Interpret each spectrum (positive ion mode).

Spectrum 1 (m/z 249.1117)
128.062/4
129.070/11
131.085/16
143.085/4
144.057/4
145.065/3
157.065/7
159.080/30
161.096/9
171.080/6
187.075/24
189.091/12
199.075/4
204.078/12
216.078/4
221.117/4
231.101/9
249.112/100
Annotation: The ion is C14H17O4+. Estimated probability 1.00. RT = 176 s

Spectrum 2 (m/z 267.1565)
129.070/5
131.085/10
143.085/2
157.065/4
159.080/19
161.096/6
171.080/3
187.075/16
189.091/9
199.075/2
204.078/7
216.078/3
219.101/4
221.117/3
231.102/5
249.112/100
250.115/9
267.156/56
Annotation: Unassigned. RT = 177 s

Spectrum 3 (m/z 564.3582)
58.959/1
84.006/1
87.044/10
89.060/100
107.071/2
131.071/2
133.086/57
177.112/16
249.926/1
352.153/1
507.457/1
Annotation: Formula C24H50O13, ion [M+NH4]+. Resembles dodecaethylene glycol (OCCOCCOCCOCCOCCOCCOCCOCCOCCOCCOCCOCCO) but not peak for peak; possibly an isomer. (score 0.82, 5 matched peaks). RT = 178 s

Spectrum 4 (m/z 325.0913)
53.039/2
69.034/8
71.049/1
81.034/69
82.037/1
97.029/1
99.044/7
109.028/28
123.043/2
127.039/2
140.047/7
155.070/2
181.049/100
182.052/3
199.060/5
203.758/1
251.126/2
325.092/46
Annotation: The ion is C15H17O8+. Estimated probability 0.98. RT = 179 s.
Chance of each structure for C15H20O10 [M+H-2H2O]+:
COc1cc(C(=O)OCC2OC(O)C(O)C(O)C2O)cc(OC)c1O (0.28)
something else (0.72)

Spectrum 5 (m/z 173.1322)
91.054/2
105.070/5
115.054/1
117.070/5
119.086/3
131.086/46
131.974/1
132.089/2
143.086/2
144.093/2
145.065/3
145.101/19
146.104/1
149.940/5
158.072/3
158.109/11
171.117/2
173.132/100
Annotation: The ion is C13H17+. Estimated probability 1.00. RT = 181 s

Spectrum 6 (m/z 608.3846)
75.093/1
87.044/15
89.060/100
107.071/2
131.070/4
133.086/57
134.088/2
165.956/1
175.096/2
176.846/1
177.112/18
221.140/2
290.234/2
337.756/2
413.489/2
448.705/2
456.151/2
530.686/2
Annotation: Tentative: HO-PEG13-OH (C26H54O14, [M+NH4]+), OCCOCCOCCOCCOCCOCCOCCOCCOCCOCCOCCOCCOCCO, or a close isomer. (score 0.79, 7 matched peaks). RT = 182 s

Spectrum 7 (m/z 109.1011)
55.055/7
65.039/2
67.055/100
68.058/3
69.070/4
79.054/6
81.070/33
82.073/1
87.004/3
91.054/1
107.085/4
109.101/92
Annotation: The ion is C8H13+. Estimated probability 1.00. RT = 183 s

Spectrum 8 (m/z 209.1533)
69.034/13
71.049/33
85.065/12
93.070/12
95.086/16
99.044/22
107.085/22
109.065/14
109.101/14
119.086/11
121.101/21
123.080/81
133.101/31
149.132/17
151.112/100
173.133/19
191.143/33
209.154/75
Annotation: C13H21O2+; most likely C13H20O2 as [M+H]+. No structure assigned. Estimated probability 0.85. RT = 184 s.
Chance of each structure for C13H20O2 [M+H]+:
CC(=O)C=CC12OC1(C)CCCC2(C)C (0.27)
3,5,5-trimethyl-4-(3-oxobutyl)cyclohex-2-en-1-one, CC(=O)CCC1C(C)=CC(=O)CC1(C)C (0.09)
something else (0.64)

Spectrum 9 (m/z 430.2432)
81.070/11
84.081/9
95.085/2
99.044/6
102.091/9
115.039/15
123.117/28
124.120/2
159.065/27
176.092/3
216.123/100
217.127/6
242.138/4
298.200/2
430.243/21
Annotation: The ion is C21H36NO8+. Estimated probability 0.99. RT = 185 s

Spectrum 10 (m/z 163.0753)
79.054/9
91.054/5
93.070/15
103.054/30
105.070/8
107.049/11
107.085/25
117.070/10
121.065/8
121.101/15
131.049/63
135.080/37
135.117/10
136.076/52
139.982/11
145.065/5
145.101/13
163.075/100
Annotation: The ion is C10H11O2+. Estimated probability 1.00. RT = 187 s

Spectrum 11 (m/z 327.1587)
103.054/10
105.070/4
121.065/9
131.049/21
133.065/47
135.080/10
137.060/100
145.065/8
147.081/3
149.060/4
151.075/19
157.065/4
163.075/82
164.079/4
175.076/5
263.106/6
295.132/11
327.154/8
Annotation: The ion is C20H23O4+. Estimated probability 1.00. RT = 187 s.
Chance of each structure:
Secoisolariciresinol, COc1cc(CC(CO)C(CO)Cc2ccc(O)c(OC)c2)ccc1O as [M+H-2H2O]+ (0.30)
COc1ccc2c(c1)CC(C1COc3ccc(OC)cc3C1)CO2 as [M+H]+ (0.03)
something else (0.67)

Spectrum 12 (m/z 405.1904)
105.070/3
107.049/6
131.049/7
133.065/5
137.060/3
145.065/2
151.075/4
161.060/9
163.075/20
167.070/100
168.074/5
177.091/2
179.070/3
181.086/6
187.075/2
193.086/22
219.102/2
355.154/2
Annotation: The ion is C22H29O7+. Estimated probability 1.00. RT = 188 s

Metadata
Organism or sample type: Homo sapiens
MS platform: Q Exactive
Study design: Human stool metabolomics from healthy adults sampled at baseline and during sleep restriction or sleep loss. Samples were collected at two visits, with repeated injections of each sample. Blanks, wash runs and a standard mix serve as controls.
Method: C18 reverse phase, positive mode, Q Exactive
Treatment: sleep restriction/sleep loss
Material: stool
Time: visit 1
Extract: ethanol-water (9:1)
Data set: ONR Primary - Stool
Repository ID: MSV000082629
